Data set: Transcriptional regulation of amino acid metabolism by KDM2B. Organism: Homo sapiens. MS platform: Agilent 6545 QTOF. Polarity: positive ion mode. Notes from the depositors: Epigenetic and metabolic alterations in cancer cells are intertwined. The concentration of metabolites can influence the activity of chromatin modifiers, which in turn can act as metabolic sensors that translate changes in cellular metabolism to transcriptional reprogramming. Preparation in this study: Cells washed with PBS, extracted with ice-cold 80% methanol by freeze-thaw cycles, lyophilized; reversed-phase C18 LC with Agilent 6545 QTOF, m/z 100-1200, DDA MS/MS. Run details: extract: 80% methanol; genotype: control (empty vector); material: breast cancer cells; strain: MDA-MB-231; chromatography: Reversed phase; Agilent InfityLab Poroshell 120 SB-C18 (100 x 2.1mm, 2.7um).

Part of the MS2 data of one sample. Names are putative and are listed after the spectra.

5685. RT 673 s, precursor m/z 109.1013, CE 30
55.0552 / 9% <C4H7+ loss of C4H6>, 67.0552 / 100% <C5H7+ loss of C3H6>, 69.0707 / 8% <C5H9+ loss of C3H4>, 69.9245 / 21%, 79.0550 / 5% <C6H7+ loss of C2H6>, 80.0503 / 5%, 81.0708 / 27% <C6H9+ loss of C2H4>, 109.1013 / 92% <C8H13+ precursor>
5690. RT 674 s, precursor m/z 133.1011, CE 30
56.9431 / 7%, 88.0223 / 14%, 93.0708 / 8% <C7H9+ loss of C3H4>, 104.9634 / 8%, 105.0706 / 100% <C8H9+ loss of C2H4>, 106.0737 / 5%, 118.9425 / 5%, 133.1011 / 72% <C10H13+ precursor>
5708. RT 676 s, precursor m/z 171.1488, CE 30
72.0452 / 17% <C3H6NO+ loss of C6H13N>, 83.0861 / 4% <C6H11+ loss of C3H8N2O>, 89.0716 / 42% <C3H9N2O+ loss of C6H10>, 171.1493 / 100% <C9H19N2O+ precursor>
5715. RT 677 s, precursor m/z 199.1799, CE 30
57.0709 / 8% <C4H9+>, 61.0406 / 5%, 69.0708 / 17% <C5H9+>, 72.0452 / 8% <C3H6NO+>, 73.0403 / 56% <C2H5N2O+>, 74.0972 / 100% <C4H12N+>, 81.0707 / 9% <C6H9+>, 83.0864 / 14% <C6H11+>, 85.0653 / 4% <C5H9O+>, 95.0863 / 8% <C7H11+>, 100.0761 / 33% <C5H10NO+ loss of C6H13N>, 107.0858 / 9% <C8H11+ loss of C3H12N2O>, 111.1177 / 10% <C8H15+ loss of C3H8N2O>, 121.1011 / 8% <C9H13+ loss of C2H10N2O>, 139.0755 / 5%, 152.9683 / 5%, 182.1546 / 7% <C11H20NO+ loss of NH3>, 199.1809 / 98% <C11H23N2O+ precursor>
5727. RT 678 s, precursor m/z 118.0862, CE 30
55.0552 / 9% <C4H7+ loss of CH5NO2>, 56.9431 / 6%, 57.0709 / 26% <C4H9+ loss of CH3NO2>, 58.0659 / 12% <C3H8N+ loss of C2H4O2>, 59.0739 / 9%, 71.0630 / 12%, 72.0817 / 100% <C4H10N+ loss of CH2O2>, 72.9385 / 8%, 73.0852 / 6%, 84.9605 / 45%, 85.0653 / 8%, 86.0970 / 9%, 90.9481 / 7%, 91.0550 / 30%, 100.1121 / 6%, 102.9480 / 8%, 104.9644 / 13%, 118.0871 / 66% <C5H12NO2+ precursor>
5729. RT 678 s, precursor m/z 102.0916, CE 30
57.0709 / 6% <C4H9+ loss of CH3NO>, 58.0660 / 43% <C3H8N+ loss of C2H4O>, 71.0499 / 4% <C4H7O+ loss of CH5N>, 72.0817 / 16% <C4H10N+ loss of CH2O>, 74.0971 / 100% <C4H12N+ loss of CO>, 85.0288 / 4%, 87.0689 / 5%
5747. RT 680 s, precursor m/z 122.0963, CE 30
79.0550 / 2% <C6H7+ loss of C2H5N>, 80.0504 / 5% <C5H6N+ loss of C3H6>, 81.0707 / 3% <C6H9+ loss of C2H3N>, 90.9037 / 2%, 94.0657 / 1% <C6H8N+ loss of C2H4>, 96.0450 / 1%, 106.0664 / 1% <C7H8N+ loss of CH4>, 122.0969 / 100% <C8H12N+ precursor>
5775. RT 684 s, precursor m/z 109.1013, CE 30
55.0552 / 11% <C4H7+ loss of C4H6>, 67.0552 / 100% <C5H7+ loss of C3H6>, 69.0707 / 7% <C5H9+ loss of C3H4>, 79.0550 / 7% <C6H7+ loss of C2H6>, 81.0706 / 29% <C6H9+ loss of C2H4>, 109.1014 / 100% <C8H13+ precursor>
5780. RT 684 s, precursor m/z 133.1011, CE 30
56.9431 / 8%, 74.9538 / 5%, 88.0223 / 11%, 93.0707 / 11% <C7H9+ loss of C3H4>, 104.9634 / 7%, 105.0706 / 100% <C8H9+ loss of C2H4>, 106.0737 / 4%, 133.1011 / 68% <C10H13+ precursor>
5805. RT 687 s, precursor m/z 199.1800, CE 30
57.0709 / 5% <C4H9+>, 61.0406 / 7%, 69.0707 / 16% <C5H9+>, 72.0452 / 8% <C3H6NO+>, 73.0403 / 57% <C2H5N2O+>, 74.0972 / 100% <C4H12N+>, 81.0707 / 6% <C6H9+>, 83.0862 / 18% <C6H11+>, 85.0653 / 4% <C5H9O+>, 95.0863 / 6% <C7H11+>, 100.0761 / 30% <C5H10NO+ loss of C6H13N>, 105.0338 / 8%, 106.9641 / 4%, 111.1177 / 8% <C8H15+ loss of C3H8N2O>, 121.0286 / 10%, 135.1161 / 5%, 152.9683 / 4%, 199.1809 / 99% <C11H23N2O+ precursor>
5818. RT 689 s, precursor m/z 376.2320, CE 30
88.0771 / 52%, 91.9267 / 43%, 95.0863 / 55% <C7H11+>, 97.0654 / 86% <C6H9O+>, 99.0443 / 100% <C5H7O2+>, 101.0603 / 69% <C5H9O2+>, 111.0810 / 51% <C7H11O+>, 113.0603 / 96% <C6H9O2+>, 123.0804 / 55% <C8H11O+>, 137.0964 / 57% <C9H13O+>, 159.0663 / 50% <C7H11O4+>, 257.1337 / 51%, 292.7940 / 49%
5840. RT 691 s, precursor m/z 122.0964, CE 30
79.0543 / 1% <C6H7+ loss of C2H5N>, 80.0503 / 4% <C5H6N+ loss of C3H6>, 81.0707 / 1% <C6H9+ loss of C2H3N>, 95.0494 / 1%, 122.0969 / 100% <C8H12N+ precursor>
5865. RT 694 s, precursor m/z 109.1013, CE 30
67.0552 / 92% <C5H7+ loss of C3H6>, 69.0707 / 5% <C5H9+ loss of C3H4>, 79.0550 / 6% <C6H7+ loss of C2H6>, 81.0708 / 33% <C6H9+ loss of C2H4>, 109.1014 / 100% <C8H13+ precursor>
5867. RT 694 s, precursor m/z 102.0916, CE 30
57.0709 / 6% <C4H9+ loss of CH3NO>, 58.0660 / 45% <C3H8N+ loss of C2H4O>, 72.0818 / 16% <C4H10N+ loss of CH2O>, 74.0971 / 100% <C4H12N+ loss of CO>, 87.0681 / 7%
5868. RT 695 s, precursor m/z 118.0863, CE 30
55.0552 / 7% <C4H7+ loss of CH5NO2>, 56.9431 / 9%, 57.0709 / 16% <C4H9+ loss of CH3NO2>, 58.0659 / 8% <C3H8N+ loss of C2H4O2>, 72.0817 / 100% <C4H10N+ loss of CH2O2>, 72.9379 / 6%, 84.9604 / 47%, 85.0653 / 6%, 86.0970 / 11%, 91.0550 / 41%, 102.9480 / 5%, 104.9634 / 18%, 118.0869 / 66% <C5H12NO2+ precursor>
5870. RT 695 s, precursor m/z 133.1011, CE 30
56.9431 / 6%, 88.0223 / 11%, 93.0707 / 8% <C7H9+ loss of C3H4>, 104.9633 / 7%, 105.0706 / 100% <C8H9+ loss of C2H4>, 106.0737 / 6%, 133.1011 / 64% <C10H13+ precursor>
5880. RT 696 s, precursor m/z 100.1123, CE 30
55.0552 / 72% <C4H7+ loss of C2H7N>, 56.0502 / 10% <C3H6N+ loss of C3H8>, 58.0295 / 28%, 59.0502 / 7%, 69.0342 / 17%, 72.0452 / 16%, 72.8977 / 6%, 82.0657 / 9%, 83.0862 / 100% <C6H11+ loss of NH3>
5894. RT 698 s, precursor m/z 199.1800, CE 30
69.0707 / 10% <C5H9+>, 71.0499 / 4% <C4H7O+>, 72.0452 / 11% <C3H6NO+>, 73.0403 / 40% <C2H5N2O+>, 74.0972 / 100% <C4H12N+>, 81.0707 / 6% <C6H9+>, 83.0863 / 12% <C6H11+>, 95.0863 / 6% <C7H11+>, 100.0761 / 33% <C5H10NO+ loss of C6H13N>, 107.0859 / 5% <C8H11+ loss of C3H12N2O>, 111.1177 / 5% <C8H15+ loss of C3H8N2O>, 121.1013 / 7% <C9H13+ loss of C2H10N2O>, 135.1176 / 4% <C10H15+ loss of CH8N2O>, 163.1485 / 4%, 182.1896 / 4%, 199.1809 / 84% <C11H23N2O+ precursor>
5927. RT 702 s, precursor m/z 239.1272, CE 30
57.0709 / 8% <C4H9+>, 58.0659 / 11%, 59.0503 / 27% <C3H7O+>, 81.0707 / 11% <C6H9+>, 83.0862 / 8% <C6H11+>, 89.0603 / 35% <C4H9O2+>, 95.0863 / 25% <C7H11+>, 105.0336 / 80% <C7H5O+>, 109.1014 / 9% <C8H13+>, 121.1011 / 15% <C9H13+>, 123.0804 / 13% <C8H11O+>, 133.0865 / 12% <C6H13O3+>, 137.1330 / 9% <C10H17+>, 139.0755 / 7% <C8H11O2+>, 147.1161 / 16%, 163.0752 / 100% <C10H11O2+ loss of C3H8O2>, 221.1516 / 8%, 225.0548 / 22%
5955. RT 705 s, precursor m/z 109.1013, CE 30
55.0552 / 6% <C4H7+ loss of C4H6>, 67.0552 / 97% <C5H7+ loss of C3H6>, 81.0705 / 32% <C6H9+ loss of C2H4>, 107.0859 / 9%, 109.1014 / 100% <C8H13+ precursor>

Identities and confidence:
5685 (109.1013): Ion formula C8H13+; adduct and structure open.
5690 (133.1011): Ion formula C10H13+; adduct and structure open.
5708 (171.1488): Ion formula C9H19N2O+; adduct and structure open.
5715 (199.1799): Likely formula C11H22N2O ([M+H]+, ion C11H23N2O+).
Possible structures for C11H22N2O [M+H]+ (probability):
  3-cyclohexyl-1,1-diethylurea, CCN(CC)C(=O)NC1CCCCC1, p=0.10
  something else, p=0.90
5727 (118.0862): Ion formula C5H12NO2+; adduct and structure open. Class: Carboxylic acids and derivatives.
5729 (102.0916): Ion formula C5H12NO+; adduct and structure open.
5747 (122.0963): Ion formula C8H12N+; adduct and structure open.
5775 (109.1013): Ion formula C8H13+; adduct and structure open.
5780 (133.1011): Ion formula C10H13+; adduct and structure open.
5805 (199.1800): Likely formula C11H22N2O ([M+H]+, ion C11H23N2O+).
Possible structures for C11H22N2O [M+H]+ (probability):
  3-cyclohexyl-1,1-diethylurea, CCN(CC)C(=O)NC1CCCCC1, p=0.10
  something else, p=0.90
5818 (376.2320): Ion formula probably C18H34NO7+.
5840 (122.0964): Ion formula C8H12N+; adduct and structure open.
5865 (109.1013): Ion formula C8H13+; adduct and structure open.
5867 (102.0916): Ion formula C5H12NO+; adduct and structure open.
5868 (118.0863): Ion formula C5H12NO2+; adduct and structure open. Class: Carboxylic acids and derivatives.
5870 (133.1011): Ion formula C10H13+; adduct and structure open.
5880 (100.1123): Likely formula C6H13N ([M+H]+, ion C6H14N+).
Possible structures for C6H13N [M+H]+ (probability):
  Cyclohexylamine, NC1CCCCC1, p=0.27
  something else, p=0.73
5894 (199.1800): Likely formula C11H22N2O ([M+H]+, ion C11H23N2O+).
Possible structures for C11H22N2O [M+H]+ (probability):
  3-cyclohexyl-1,1-diethylurea, CCN(CC)C(=O)NC1CCCCC1, p=0.10
  something else, p=0.90
5927 (239.1272): Likely formula C13H18O4 ([M+H]+, ion C13H19O4+). Class: Benzene and substituted derivatives.
5955 (109.1013): Ion formula C8H13+; adduct and structure open.
